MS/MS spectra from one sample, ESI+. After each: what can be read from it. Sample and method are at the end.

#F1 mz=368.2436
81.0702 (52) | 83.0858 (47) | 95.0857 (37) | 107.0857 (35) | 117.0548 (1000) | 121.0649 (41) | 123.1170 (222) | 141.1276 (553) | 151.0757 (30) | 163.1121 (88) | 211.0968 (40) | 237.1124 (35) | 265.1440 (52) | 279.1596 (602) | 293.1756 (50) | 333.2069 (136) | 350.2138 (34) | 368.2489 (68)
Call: Ion C20H34NO5+, likely [M+NH4]+ of C20H30O5; structure open. tR 10.1 min.
Fragment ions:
  333.2069 C20H29O4+ loss of H2O + NH3
  293.1756 C17H25O4+ loss of C3H9NO
  279.1596 C16H23O4+ loss of C4H11NO
  265.1440 C15H21O4+ loss of C5H13NO
  163.1121 C11H15O+
  141.1276 C9H17O+
  123.1170 C9H15+
  121.0649 C8H9O+
  117.0548 C5H9O3+
  83.0858 C6H11+
  81.0702 C6H9+

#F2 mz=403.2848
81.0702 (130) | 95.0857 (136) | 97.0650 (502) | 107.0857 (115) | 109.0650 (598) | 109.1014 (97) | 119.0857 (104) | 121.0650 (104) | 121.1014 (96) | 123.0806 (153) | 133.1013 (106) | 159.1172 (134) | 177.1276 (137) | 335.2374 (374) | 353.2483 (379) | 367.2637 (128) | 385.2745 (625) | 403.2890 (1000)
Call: Unknown. tR 10.3 min.

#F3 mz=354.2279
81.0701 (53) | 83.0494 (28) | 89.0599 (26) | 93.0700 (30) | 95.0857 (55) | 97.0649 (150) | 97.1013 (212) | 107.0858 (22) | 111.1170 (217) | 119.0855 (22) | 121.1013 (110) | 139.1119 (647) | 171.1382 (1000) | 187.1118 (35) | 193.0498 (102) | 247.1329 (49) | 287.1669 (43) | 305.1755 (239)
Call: Ion C19H32NO5+, likely [M+NH4]+ of C19H28O5; structure open. tR 10.4 min.
Fragment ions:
  305.1755 C18H25O4+ loss of CH7NO
  193.0498 C10H9O4+ loss of C9H23NO
  171.1382 C10H19O2+ loss of C9H13NO3
  139.1119 C9H15O+
  121.1013 C9H13+
  111.1170 C8H15+
  97.1013 C7H13+
  97.0649 C6H9O+
  95.0857 C7H11+
  81.0701 C6H9+

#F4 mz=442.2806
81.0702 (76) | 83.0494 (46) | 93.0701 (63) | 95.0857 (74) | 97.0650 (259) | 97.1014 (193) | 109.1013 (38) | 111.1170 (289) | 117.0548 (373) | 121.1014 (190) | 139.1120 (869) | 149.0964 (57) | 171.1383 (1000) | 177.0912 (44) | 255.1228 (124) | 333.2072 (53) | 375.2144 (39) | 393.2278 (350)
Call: The ion is C23H40NO7+. tR 10.4 min.
Fragment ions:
  393.2278 C22H33O6+ loss of CH7NO
  333.2072 C20H29O4+ loss of C3H11NO3
  255.1228 C13H19O5+ loss of C10H21NO2
  177.0912 C11H13O2+
  171.1383 C10H19O2+
  149.0964 C10H13O+
  139.1120 C9H15O+
  121.1014 C9H13+
  117.0548 C5H9O3+
  111.1170 C8H15+
  97.1014 C7H13+
  97.0650 C6H9O+
  95.0857 C7H11+
  93.0701 C7H9+
  83.0494 C5H7O+
  81.0702 C6H9+

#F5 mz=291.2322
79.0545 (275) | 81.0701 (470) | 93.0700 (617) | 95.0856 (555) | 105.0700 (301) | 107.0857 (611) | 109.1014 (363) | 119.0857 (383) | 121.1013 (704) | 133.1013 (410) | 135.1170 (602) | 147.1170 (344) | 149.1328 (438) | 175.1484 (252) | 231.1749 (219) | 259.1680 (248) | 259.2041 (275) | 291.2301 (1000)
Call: Not annotated. tR 10.4 min.

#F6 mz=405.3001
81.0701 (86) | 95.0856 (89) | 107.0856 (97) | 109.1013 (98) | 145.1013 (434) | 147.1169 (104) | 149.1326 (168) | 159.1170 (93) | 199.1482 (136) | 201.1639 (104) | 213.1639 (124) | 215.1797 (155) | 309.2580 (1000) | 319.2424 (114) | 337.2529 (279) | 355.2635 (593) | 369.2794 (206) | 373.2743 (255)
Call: C25H40O4, seen as [M+H]+. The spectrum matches methyl (3alpha)-3-hydroxy-12-oxocholan-24-oate, COC(=O)CCC(C)C1CCC2C3CCC4CC(O)CCC4(C)C3CC(=O)C12C (MSI level 2). Stereochemistry is not determined. tR 10.4 min.
Fragment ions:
  373.2743 C24H37O3+ loss of CH4O
  369.2794 C25H37O2+ loss of 2 H2O
  355.2635 C24H35O2+ loss of CH6O2
  337.2529 C24H33O+ loss of CH8O3
  319.2424 C24H31+ loss of CH10O4
  309.2580 C23H33+ loss of C2H8O4
  215.1797 C16H23+ loss of C9H18O4
  213.1639 C16H21+ loss of C9H20O4
  201.1639 C15H21+
  199.1482 C15H19+
  159.1170 C12H15+
  149.1326 C11H17+
  147.1169 C11H15+
  145.1013 C11H13+
  109.1013 C8H13+
  107.0856 C8H11+
  95.0856 C7H11+
  81.0701 C6H9+

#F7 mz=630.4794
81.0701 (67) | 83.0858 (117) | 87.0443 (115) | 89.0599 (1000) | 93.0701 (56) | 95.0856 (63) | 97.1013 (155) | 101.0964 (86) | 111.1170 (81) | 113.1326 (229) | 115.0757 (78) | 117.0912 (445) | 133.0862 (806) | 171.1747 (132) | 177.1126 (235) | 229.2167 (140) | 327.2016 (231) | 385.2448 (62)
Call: Ion C31H68NO11+, likely [M+NH4]+ of C31H64O11; structure open. tR 10.5 min.
Fragment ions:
  385.2448 C17H37O9+
  327.2016 C14H31O8+
  229.2167 C14H29O2+
  177.1126 C8H17O4+
  171.1747 C11H23O+
  133.0862 C6H13O3+
  117.0912 C6H13O2+
  115.0757 C6H11O2+
  113.1326 C8H17+
  111.1170 C8H15+
  101.0964 C6H13O+
  97.1013 C7H13+
  95.0856 C7H11+
  93.0701 C7H9+
  89.0599 C4H9O2+
  87.0443 C4H7O2+
  83.0858 C6H11+
  81.0701 C6H9+
Structure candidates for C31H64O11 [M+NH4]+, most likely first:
  CCCCCCCCOCC(C)OCC(C)OCC(C)OCCOCCOCCOCCOCCOCCOCCO (in silico) 0.17
  CCCCCCCCCCCOCCOCCOCCOCCOCCOCCOCCOCCOCCOCCO 0.04
  something else 0.79

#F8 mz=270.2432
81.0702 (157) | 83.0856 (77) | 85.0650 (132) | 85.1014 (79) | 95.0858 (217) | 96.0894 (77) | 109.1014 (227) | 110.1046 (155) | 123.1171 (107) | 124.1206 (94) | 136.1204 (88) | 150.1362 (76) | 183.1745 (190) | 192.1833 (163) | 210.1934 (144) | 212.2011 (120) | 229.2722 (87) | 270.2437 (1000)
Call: The ion is C16H32NO2+. tR 10.5 min.
Fragment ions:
  270.2437 C16H32NO2+ precursor
  212.2011 C13H26NO+ loss of C3H6O
  183.1745 C12H23O+ loss of C4H9NO
  123.1171 C9H15+ loss of C7H17NO2
  109.1014 C8H13+ loss of C8H19NO2
  95.0858 C7H11+ loss of C9H21NO2
  85.1014 C6H13+ loss of C10H19NO2
  85.0650 C5H9O+ loss of C11H23NO
  83.0856 C6H11+ loss of C10H21NO2
  81.0702 C6H9+ loss of C10H23NO2

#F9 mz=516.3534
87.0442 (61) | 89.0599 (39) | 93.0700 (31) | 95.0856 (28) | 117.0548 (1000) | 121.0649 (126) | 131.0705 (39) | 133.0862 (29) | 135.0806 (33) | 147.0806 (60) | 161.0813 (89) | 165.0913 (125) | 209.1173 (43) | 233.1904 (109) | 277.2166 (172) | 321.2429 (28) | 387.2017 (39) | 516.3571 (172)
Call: Ion C27H50NO8+, likely [M+NH4]+ of C27H46O8; structure open. tR 10.7 min.
Fragment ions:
  516.3571 C27H50NO8+ precursor
  277.2166 C18H29O2+
  233.1904 C16H25O+
  209.1173 C12H17O3+
  165.0913 C10H13O2+
  161.0813 C7H13O4+
  147.0806 C10H11O+
  121.0649 C8H9O+
  117.0548 C5H9O3+
  87.0442 C4H7O2+
Structure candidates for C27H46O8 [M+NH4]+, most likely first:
  COC(=O)COCCOCCOCCOCCOCCOc1ccc(C(C)(C)CC(C)(C)C)cc1 (in silico) 0.23
  something else 0.77

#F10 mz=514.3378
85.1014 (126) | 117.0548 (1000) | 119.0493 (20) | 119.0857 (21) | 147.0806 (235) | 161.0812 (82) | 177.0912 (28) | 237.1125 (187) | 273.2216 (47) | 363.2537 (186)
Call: Ion C27H48NO8+, likely [M+NH4]+ of C27H44O8; structure open. tR 11.0 min.
Fragment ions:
  363.2537 C22H35O4+ loss of C5H13NO4
  273.2216 C19H29O+
  237.1125 C13H17O4+
  161.0812 C7H13O4+
  147.0806 C10H11O+
  117.0548 C5H9O3+
  85.1014 C6H13+

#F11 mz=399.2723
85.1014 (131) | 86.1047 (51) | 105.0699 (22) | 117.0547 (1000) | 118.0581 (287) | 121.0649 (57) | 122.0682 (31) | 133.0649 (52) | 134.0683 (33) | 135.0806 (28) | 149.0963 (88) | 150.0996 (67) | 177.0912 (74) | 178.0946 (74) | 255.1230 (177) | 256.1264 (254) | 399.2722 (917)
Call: Ion C20H40NaO6+, likely [M+Na]+ of C20H40O6; structure open. This ion alone may not settle the call. tR 11.0 min.
Fragment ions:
  399.2722 C20H40NaO6+ precursor
  177.0912 C11H13O2+
  149.0963 C10H13O+
  133.0649 C9H9O+
  121.0649 C8H9O+
  117.0547 C5H9O3+
  85.1014 C6H13+

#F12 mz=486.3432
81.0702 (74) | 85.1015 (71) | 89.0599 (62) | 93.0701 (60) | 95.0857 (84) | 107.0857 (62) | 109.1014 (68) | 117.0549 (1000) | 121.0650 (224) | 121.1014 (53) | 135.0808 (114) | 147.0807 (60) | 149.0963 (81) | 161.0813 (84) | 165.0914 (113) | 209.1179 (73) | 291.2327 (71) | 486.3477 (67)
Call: The ion is C26H48NO7+. tR 11.1 min.
Fragment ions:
  486.3477 C26H48NO7+ precursor
  291.2327 C19H31O2+ loss of C7H17NO5
  209.1179 C12H17O3+
  165.0914 C10H13O2+
  161.0813 C7H13O4+
  149.0963 C10H13O+
  147.0807 C10H11O+
  135.0808 C9H11O+
  121.1014 C9H13+
  121.0650 C8H9O+
  117.0549 C5H9O3+
  109.1014 C8H13+
  107.0857 C8H11+
  95.0857 C7H11+
  93.0701 C7H9+
  85.1015 C6H13+
  81.0702 C6H9+

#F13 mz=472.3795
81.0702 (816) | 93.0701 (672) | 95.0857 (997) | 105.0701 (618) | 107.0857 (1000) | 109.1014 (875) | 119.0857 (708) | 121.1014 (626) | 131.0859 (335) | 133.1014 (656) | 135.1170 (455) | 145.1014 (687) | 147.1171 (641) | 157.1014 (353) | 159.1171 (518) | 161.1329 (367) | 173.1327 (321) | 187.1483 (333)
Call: The ion is C30H50NO3+. tR 11.4 min.
Fragment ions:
  187.1483 C14H19+
  173.1327 C13H17+
  161.1329 C12H17+
  159.1171 C12H15+
  157.1014 C12H13+
  147.1171 C11H15+
  145.1014 C11H13+
  135.1170 C10H15+
  133.1014 C10H13+
  131.0859 C10H11+
  121.1014 C9H13+
  119.0857 C9H11+
  109.1014 C8H13+
  107.0857 C8H11+
  105.0701 C8H9+
  95.0857 C7H11+
  93.0701 C7H9+
  81.0702 C6H9+

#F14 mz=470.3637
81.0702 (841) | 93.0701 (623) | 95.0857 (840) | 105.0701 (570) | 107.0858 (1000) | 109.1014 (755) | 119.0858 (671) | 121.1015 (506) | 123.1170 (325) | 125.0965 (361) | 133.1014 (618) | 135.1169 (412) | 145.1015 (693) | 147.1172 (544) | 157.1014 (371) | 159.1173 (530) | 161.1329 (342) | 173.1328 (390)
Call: The ion is C30H48NO3+. tR 11.5 min.
Fragment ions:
  173.1328 C13H17+
  161.1329 C12H17+
  159.1173 C12H15+
  157.1014 C12H13+
  147.1172 C11H15+
  145.1015 C11H13+
  135.1169 C10H15+
  133.1014 C10H13+
  125.0965 C8H13O+
  123.1170 C9H15+
  121.1015 C9H13+
  119.0858 C9H11+
  109.1014 C8H13+
  107.0858 C8H11+
  105.0701 C8H9+
  95.0857 C7H11+
  93.0701 C7H9+
  81.0702 C6H9+

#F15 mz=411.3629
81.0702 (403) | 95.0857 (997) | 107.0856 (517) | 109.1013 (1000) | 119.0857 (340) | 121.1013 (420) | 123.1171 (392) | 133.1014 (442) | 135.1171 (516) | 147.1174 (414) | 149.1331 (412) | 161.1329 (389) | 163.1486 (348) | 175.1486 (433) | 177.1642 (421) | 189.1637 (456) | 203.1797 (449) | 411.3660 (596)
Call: No confident match or formula. tR 11.7 min.

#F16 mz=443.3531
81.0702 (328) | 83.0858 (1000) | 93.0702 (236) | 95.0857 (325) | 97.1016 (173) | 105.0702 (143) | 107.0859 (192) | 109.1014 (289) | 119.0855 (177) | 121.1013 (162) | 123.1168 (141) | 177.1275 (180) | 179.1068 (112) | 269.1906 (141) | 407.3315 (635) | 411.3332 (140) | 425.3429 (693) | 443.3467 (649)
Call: Not annotated. tR 11.7 min.

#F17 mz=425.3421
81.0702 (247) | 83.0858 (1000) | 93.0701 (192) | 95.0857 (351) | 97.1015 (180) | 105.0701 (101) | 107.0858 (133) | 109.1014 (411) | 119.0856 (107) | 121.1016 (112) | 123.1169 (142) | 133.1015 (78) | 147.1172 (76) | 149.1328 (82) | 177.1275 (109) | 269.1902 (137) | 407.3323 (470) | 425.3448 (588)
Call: The ion is C29H45O2+. Co-elutes with F16, which gives this ion as a fragment: possibly formed in the source. tR 11.7 min.
Fragment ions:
  425.3448 C29H45O2+ precursor
  407.3323 C29H43O+ loss of H2O
  269.1902 C19H25O+ loss of C10H20O
  177.1275 C12H17O+
  149.1328 C11H17+
  147.1172 C11H15+
  133.1015 C10H13+
  123.1169 C9H15+
  121.1016 C9H13+
  119.0856 C9H11+
  109.1014 C8H13+
  107.0858 C8H11+
  105.0701 C8H9+
  97.1015 C7H13+
  95.0857 C7H11+
  93.0701 C7H9+
  83.0858 C6H11+
  81.0702 C6H9+

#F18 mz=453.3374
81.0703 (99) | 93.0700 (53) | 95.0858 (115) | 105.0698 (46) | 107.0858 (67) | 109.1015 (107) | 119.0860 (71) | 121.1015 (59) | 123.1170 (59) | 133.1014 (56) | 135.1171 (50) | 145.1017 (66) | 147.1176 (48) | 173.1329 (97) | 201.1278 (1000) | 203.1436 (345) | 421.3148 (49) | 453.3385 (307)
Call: The ion is C30H45O3+. tR 11.8 min.
Fragment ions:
  453.3385 C30H45O3+ precursor
  203.1436 C14H19O+
  201.1278 C14H17O+
  173.1329 C13H17+
  147.1176 C11H15+
  145.1017 C11H13+
  135.1171 C10H15+
  133.1014 C10H13+
  123.1170 C9H15+
  121.1015 C9H13+
  119.0860 C9H11+
  109.1015 C8H13+
  107.0858 C8H11+
  105.0698 C8H9+
  95.0858 C7H11+
  93.0700 C7H9+
  81.0703 C6H9+

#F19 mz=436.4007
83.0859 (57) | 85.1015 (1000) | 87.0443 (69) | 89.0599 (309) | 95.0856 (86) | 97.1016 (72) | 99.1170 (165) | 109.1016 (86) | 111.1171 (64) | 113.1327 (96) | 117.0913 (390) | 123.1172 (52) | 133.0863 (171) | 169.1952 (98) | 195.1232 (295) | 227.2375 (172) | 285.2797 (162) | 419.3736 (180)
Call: Ion C24H54NO5+, likely [M+NH4]+ of C24H50O5; structure open. tR 11.8 min.
Fragment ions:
  419.3736 C24H51O5+ loss of NH3
  227.2375 C15H31O+
  195.1232 C8H19O5+
  169.1952 C12H25+
  123.1172 C9H15+
  117.0913 C6H13O2+
  113.1327 C8H17+
  111.1171 C8H15+
  109.1016 C8H13+
  99.1170 C7H15+
  97.1016 C7H13+
  95.0856 C7H11+
  87.0443 C4H7O2+
  85.1015 C6H13+
  83.0859 C6H11+
Structure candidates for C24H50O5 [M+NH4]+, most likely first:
  2-[2-[2-(2-hexadecoxyethoxy)ethoxy]ethoxy]ethanol, CCCCCCCCCCCCCCCCOCCOCCOCCOCCO 0.43
  CCCCCCCCCCCCOCC(C)OCC(C)OCC(C)OCC(C)O 0.08
  CCCCCCCCCCCCCCCOCC(C)OCCOCCOCCO (in silico) 0.03
  something else 0.46

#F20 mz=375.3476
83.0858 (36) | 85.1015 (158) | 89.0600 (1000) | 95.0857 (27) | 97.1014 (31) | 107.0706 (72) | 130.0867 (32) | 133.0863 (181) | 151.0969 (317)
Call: The ion is C22H47O4+. tR 11.9 min.
Fragment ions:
  151.0969 C6H15O4+
  107.0706 C4H11O3+
  85.1015 C6H13+

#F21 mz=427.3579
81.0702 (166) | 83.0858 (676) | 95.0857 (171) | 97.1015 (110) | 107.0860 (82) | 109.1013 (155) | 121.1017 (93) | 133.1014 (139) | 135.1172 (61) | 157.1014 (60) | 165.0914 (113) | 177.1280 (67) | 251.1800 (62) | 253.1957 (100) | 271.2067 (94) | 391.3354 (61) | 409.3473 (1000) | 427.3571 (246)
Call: The ion is C29H47O2+. Likely class: Steroids and steroid derivatives. tR 12.0 min.
Fragment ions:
  427.3571 C29H47O2+ precursor
  409.3473 C29H45O+ loss of H2O
  271.2067 C19H27O+ loss of C10H20O
  253.1957 C19H25+ loss of C10H22O2
  177.1280 C12H17O+
  165.0914 C10H13O2+
  157.1014 C12H13+
  135.1172 C10H15+
  133.1014 C10H13+
  121.1017 C9H13+
  109.1013 C8H13+
  107.0860 C8H11+
  97.1015 C7H13+
  95.0857 C7H11+
  83.0858 C6H11+
  81.0702 C6H9+

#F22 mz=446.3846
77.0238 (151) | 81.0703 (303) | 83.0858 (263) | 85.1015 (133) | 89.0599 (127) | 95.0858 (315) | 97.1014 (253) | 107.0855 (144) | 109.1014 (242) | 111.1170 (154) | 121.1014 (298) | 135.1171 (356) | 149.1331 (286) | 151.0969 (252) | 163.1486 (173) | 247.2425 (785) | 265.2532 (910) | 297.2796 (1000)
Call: The ion is C25H52NO5+. This ion alone may not settle the call. tR 12.1 min.
Fragment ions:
  297.2796 C19H37O2+ loss of C6H15NO3
  163.1486 C12H19+
  151.0969 C6H15O4+
  149.1331 C11H17+
  135.1171 C10H15+
  121.1014 C9H13+
  111.1170 C8H15+
  109.1014 C8H13+
  107.0855 C8H11+
  97.1014 C7H13+
  95.0858 C7H11+
  85.1015 C6H13+
  83.0858 C6H11+
  81.0703 C6H9+
  77.0238 C2H5O3+

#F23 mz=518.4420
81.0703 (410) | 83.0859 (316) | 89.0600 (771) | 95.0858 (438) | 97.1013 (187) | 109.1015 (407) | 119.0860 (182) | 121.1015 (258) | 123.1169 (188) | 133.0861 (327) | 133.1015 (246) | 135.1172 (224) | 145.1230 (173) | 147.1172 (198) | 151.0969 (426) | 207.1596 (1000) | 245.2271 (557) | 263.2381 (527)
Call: Ion C29H60NO6+, likely [M+NH4]+ of C29H56O6; structure open. Likely class: Fatty Acyls. tR 12.1 min.
Fragment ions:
  263.2381 C18H31O+
  245.2271 C18H29+
  207.1596 C10H23O4+
  151.0969 C6H15O4+
  147.1172 C11H15+
  145.1230 C8H17O2+
  135.1172 C10H15+
  133.1015 C10H13+
  123.1169 C9H15+
  121.1015 C9H13+
  119.0860 C9H11+
  109.1015 C8H13+
  97.1013 C7H13+
  95.0858 C7H11+
  83.0859 C6H11+
  81.0703 C6H9+

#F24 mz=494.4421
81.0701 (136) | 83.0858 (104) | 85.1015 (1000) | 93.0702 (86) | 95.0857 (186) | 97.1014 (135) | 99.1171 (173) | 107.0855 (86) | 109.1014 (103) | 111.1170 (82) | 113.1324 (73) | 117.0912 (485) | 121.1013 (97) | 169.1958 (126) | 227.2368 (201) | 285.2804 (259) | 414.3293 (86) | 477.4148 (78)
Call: Ion C27H60NO6+, likely [M+NH4]+ of C27H56O6; structure open. tR 12.2 min.
Fragment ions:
  477.4148 C27H57O6+ loss of NH3
  227.2368 C15H31O+
  169.1958 C12H25+
  121.1013 C9H13+
  117.0912 C6H13O2+
  113.1324 C8H17+
  111.1170 C8H15+
  109.1014 C8H13+
  107.0855 C8H11+
  99.1171 C7H15+
  97.1014 C7H13+
  95.0857 C7H11+
  93.0702 C7H9+
  85.1015 C6H13+
  83.0858 C6H11+
  81.0701 C6H9+
Structure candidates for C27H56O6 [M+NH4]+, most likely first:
  CCCCCCCCCCCCOCC(C)OCC(C)OCC(C)OCC(C)OCC(C)O (in silico) 0.20
  CCCCCCCCCCCCOC(C)COC(C)COC(C)COC(C)COC(C)CO 0.07
  something else 0.73

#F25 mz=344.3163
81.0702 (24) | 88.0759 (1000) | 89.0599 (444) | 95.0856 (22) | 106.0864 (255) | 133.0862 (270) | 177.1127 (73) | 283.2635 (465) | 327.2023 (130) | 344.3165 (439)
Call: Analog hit: GABA-C16:0 | CCCCCCCCCCCCCCCC(=O)NCCCC(=O)O | [M+H]+ | delta +2.0157 | +H2. Ion C20H42NO3+, neutral C20H41NO3. The formula is firmer than the structure. tR 12.2 min.
Fragment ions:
  344.3165 C20H42NO3+ precursor
  106.0864 C4H12NO2+
  95.0856 C7H11+
  88.0759 C4H10NO+
  81.0702 C6H9+

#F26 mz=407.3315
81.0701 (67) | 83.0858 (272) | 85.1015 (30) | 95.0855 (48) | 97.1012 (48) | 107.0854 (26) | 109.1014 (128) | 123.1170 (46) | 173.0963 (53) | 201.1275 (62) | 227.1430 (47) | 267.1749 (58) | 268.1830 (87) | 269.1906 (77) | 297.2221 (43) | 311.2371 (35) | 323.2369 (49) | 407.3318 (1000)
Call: The ion is C29H43O+. Likely class: Steroids and steroid derivatives. tR 12.3 min.
Fragment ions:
  407.3318 C29H43O+ precursor
  323.2369 C23H31O+ loss of C6H12
  311.2371 C22H31O+ loss of C7H12
  297.2221 C21H29O+ loss of C8H14
  269.1906 C19H25O+ loss of C10H18
  268.1830 C19H24O+•
  267.1749 C19H23O+ loss of C10H20
  227.1430 C16H19O+ loss of C13H24
  201.1275 C14H17O+
  173.0963 C12H13O+
  123.1170 C9H15+
  109.1014 C8H13+
  107.0854 C8H11+
  97.1012 C7H13+
  95.0855 C7H11+
  85.1015 C6H13+
  83.0858 C6H11+
  81.0701 C6H9+

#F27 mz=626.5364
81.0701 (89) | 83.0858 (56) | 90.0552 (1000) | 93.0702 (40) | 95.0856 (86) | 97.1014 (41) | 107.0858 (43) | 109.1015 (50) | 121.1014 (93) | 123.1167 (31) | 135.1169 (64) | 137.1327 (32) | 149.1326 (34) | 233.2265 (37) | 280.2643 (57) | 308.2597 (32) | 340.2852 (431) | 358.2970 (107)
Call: Ion formula probably C37H72NO6+. Likely class: Carboxylic acids and derivatives. tR 12.3 min.
Fragment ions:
  358.2970 C20H40NO4+
  340.2852 C20H38NO3+
  280.2643 C18H34NO+
  135.1169 C10H15+
  121.1014 C9H13+
  109.1015 C8H13+
  107.0858 C8H11+
  97.1014 C7H13+
  95.0856 C7H11+
  93.0702 C7H9+
  90.0552 C3H8NO2+
  83.0858 C6H11+
  81.0701 C6H9+

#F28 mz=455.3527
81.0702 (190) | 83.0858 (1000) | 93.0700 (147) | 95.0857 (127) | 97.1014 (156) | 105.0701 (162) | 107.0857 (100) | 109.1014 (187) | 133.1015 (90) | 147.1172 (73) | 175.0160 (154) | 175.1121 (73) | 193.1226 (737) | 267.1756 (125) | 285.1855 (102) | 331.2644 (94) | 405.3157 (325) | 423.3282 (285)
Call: The ion is C30H47O3+. tR 12.4 min.
Fragment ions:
  405.3157 C29H41O+ loss of CH6O2
  331.2644 C22H35O2+ loss of C8H12O
  285.1855 C19H25O2+ loss of C11H22O
  267.1756 C19H23O+ loss of C11H24O2
  193.1226 C12H17O2+
  175.1121 C12H15O+
  147.1172 C11H15+
  133.1015 C10H13+
  109.1014 C8H13+
  107.0857 C8H11+
  105.0701 C8H9+
  97.1014 C7H13+
  95.0857 C7H11+
  93.0700 C7H9+
  83.0858 C6H11+
  81.0702 C6H9+

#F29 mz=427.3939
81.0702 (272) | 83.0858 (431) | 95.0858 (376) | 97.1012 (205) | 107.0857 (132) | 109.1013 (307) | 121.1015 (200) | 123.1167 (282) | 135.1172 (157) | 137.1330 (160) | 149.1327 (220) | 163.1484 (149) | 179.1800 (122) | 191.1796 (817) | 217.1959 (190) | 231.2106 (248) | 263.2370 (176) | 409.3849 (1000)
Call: Ion C30H51O+, likely [M+H]+ of C30H50O; structure open. tR 12.8 min.
Fragment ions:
  409.3849 C30H49+ loss of H2O
  263.2370 C18H31O+ loss of C12H20
  231.2106 C17H27+ loss of C13H24O
  217.1959 C16H25+
  191.1796 C14H23+
  179.1800 C13H23+
  163.1484 C12H19+
  149.1327 C11H17+
  137.1330 C10H17+
  135.1172 C10H15+
  123.1167 C9H15+
  121.1015 C9H13+
  109.1013 C8H13+
  107.0857 C8H11+
  97.1012 C7H13+
  95.0858 C7H11+
  83.0858 C6H11+
  81.0702 C6H9+

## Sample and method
Source given for the study: environmental samples
Instrument: Q Exactive
Study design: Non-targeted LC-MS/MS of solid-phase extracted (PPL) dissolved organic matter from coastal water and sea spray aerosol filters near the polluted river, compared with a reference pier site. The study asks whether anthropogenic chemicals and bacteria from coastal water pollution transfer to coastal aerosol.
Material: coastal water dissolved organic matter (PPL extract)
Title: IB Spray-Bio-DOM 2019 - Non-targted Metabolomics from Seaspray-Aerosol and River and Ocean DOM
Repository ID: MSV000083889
